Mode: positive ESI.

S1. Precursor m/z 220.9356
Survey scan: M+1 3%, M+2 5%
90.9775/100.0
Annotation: Unassigned. Eluted at 21.7 min. CE 25.

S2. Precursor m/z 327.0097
81.0708/13.2 (C6H9+), 83.0863/8.3 (C6H11+), 89.0602/6.0, 95.0863/11.4 (C7H11+), 97.1018/12.3 (C7H13+), 98.9850/100.0,
99.0805/6.3 (C6H11O+), 107.0858/4.6 (C8H11+), 109.1018/11.4 (C8H13+), 111.1173/5.1 (C8H15+), 113.0968/4.4 (C7H13O+), 123.1175/9.1 (C9H15+),
129.0550/5.4, 133.0867/4.9, 141.1278/4.1 (C9H17O+), 152.8060/4.1, 174.9923/23.3, 217.1956/12.0,
235.2072/7.5, 253.2190/5.1, 271.2280/10.3, 273.1849/5.2, 285.2028/4.9, 295.2285/5.4,
298.9347/6.3
Annotation: Ion formula C9H19Cl3O4P+; adduct and structure open. Likely class: Organic phosphoric acids and derivatives. Eluted at 21.9 min. CE 25.

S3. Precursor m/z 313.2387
81.0708/37.1 (C6H9+), 83.0866/31.9 (C6H11+), 85.1023/23.2 (C6H13+), 90.9775/24.6, 95.0866/50.0 (C7H11+), 97.1023/39.6 (C7H13+),
109.1020/39.7 (C8H13+), 111.1180/22.3 (C8H15+), 121.1027/16.9 (C9H13+), 123.1177/32.5 (C9H15+), 125.0977/16.8 (C8H13O+), 127.1130/15.5 (C8H15O+),
133.1018/15.3 (C10H13+), 135.1178/20.2 (C10H15+), 137.1333/19.1 (C10H17+), 141.1277/23.3 (C9H17O+), 147.1175/18.7 (C11H15+), 151.1493/13.6 (C11H19+),
164.9216/14.2, 182.9026/24.8, 207.2113/13.6, 217.1965/33.0 (C16H25+ loss of C2H8O4), 220.9070/27.0, 225.2228/14.2 (C15H29O+ loss of C3H4O3),
230.1664/19.1, 231.2113/15.7, 235.2070/21.8 (C16H27O+ loss of C2H6O3), 248.9020/20.6, 249.2218/14.8, 251.9263/19.7,
263.2389/14.6, 266.9128/14.3, 271.1972/13.4, 271.2281/100.0 (C16H31O3+ loss of C2H2O), 277.2189/43.5 (C18H29O2+ loss of 2 H2O), 295.2291/50.5 (C18H31O3+ loss of H2O)
Annotation: Ion formula C18H33O4+; adduct and structure open. Eluted at 22.5 min. CE 25.

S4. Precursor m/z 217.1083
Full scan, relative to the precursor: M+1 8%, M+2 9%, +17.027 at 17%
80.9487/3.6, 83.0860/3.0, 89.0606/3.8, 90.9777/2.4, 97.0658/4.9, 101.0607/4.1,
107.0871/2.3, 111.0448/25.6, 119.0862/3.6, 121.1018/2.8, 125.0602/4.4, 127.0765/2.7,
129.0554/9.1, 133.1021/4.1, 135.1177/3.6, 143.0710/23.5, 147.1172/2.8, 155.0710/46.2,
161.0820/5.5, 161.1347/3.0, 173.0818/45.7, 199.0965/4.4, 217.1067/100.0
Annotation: Unassigned. Eluted at 22.6 min. CE 25.

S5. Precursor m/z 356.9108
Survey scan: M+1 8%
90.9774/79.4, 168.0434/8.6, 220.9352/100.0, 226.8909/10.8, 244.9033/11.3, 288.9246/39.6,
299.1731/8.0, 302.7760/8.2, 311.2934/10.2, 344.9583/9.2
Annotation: Unassigned. Eluted at 22.7 min. CE 25.

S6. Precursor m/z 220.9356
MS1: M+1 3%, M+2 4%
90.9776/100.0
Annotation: Unknown. Eluted at 23.0 min. CE 25.

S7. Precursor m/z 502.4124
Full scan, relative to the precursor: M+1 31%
90.9776/15.7, 109.1021/21.6 (C8H13+), 129.1175/12.5, 171.9315/14.6, 173.1187/21.1 (C9H17O3+), 229.1449/49.6 (C12H21O4+),
313.2742/72.6, 467.3770/100.0 (C28H51O5+ loss of H2O + NH3)
Annotation: Best ion formula, uncertain: C28H56NO6+. Eluted at 23.3 min. CE 25.

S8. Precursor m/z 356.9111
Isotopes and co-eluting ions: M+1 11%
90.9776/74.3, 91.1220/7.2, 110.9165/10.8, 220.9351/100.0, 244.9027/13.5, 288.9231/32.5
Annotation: No confident match or formula. Eluted at 23.6 min. CE 25.

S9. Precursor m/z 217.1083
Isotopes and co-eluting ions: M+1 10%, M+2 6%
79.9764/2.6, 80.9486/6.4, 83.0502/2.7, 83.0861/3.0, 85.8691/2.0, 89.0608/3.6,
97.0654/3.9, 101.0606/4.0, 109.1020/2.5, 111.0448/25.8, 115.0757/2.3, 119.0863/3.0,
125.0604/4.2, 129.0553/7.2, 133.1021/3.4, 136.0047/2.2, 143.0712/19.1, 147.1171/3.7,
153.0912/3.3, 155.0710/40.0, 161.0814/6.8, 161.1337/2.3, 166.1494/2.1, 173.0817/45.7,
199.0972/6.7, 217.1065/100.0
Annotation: No confident match or formula. Eluted at 23.6 min. CE 25.

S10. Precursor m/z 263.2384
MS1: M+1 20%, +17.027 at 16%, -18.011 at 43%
80.9487/5.2, 81.0709/23.4 (C6H9+), 83.0863/6.4 (C6H11+), 93.0707/11.4 (C7H9+), 95.0863/24.6 (C7H11+), 97.1018/5.3 (C7H13+),
105.0702/5.9 (C8H9+), 107.0861/9.4 (C8H11+), 109.1019/17.7 (C8H13+), 109.8762/5.6, 119.0862/10.4 (C9H11+), 121.1018/21.2 (C9H13+),
123.1175/13.8 (C9H15+), 133.1017/18.4 (C10H13+), 135.1172/13.7 (C10H15+), 137.0967/6.0 (C9H13O+), 137.1329/5.9 (C10H17+), 142.9386/6.1,
147.1173/7.9 (C11H15+), 148.0851/5.2, 149.1338/10.8 (C11H17+), 151.1119/5.3, 161.1334/18.8 (C12H17+), 163.1487/9.8 (C12H19+),
164.9221/10.6, 165.1276/5.9, 165.1650/7.6 (C12H21+ loss of C6H10O), 175.1491/12.2 (C13H19+ loss of C5H12O), 179.1438/5.4 (C12H19O+ loss of C6H12), 217.1977/8.1 (C16H25+ loss of C2H6O),
229.2555/7.6, 238.9580/6.1, 245.1179/5.2, 245.1546/5.4, 245.2275/60.8 (C18H29+ loss of H2O), 263.2379/100.0 (C18H31O+ precursor)
Annotation: Ion formula C18H31O+; adduct and structure open. Eluted at 23.6 min. CE 25.

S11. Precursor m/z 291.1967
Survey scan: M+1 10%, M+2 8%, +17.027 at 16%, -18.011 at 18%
81.0711/11.2 (C6H9+), 90.9778/30.9, 140.0535/11.1, 165.0914/14.4 (C10H13O2+), 222.9415/33.8, 245.1919/17.9 (C17H25O+ loss of CH2O2),
273.1868/34.9 (C18H25O2+ loss of H2O), 291.1964/100.0 (C18H27O3+ precursor)
Annotation: Ion formula C18H27O3+; adduct and structure open. Eluted at 23.9 min. CE 25.

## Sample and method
Sample origin: Mus musculus
MS platform: Thermo Q Exactive Plus Orbitrap
Treatment: high-fat diet
Genotype: wild type
Method: positive mode, reversed phase C18
Material: liver
Time: 16 weeks
Title: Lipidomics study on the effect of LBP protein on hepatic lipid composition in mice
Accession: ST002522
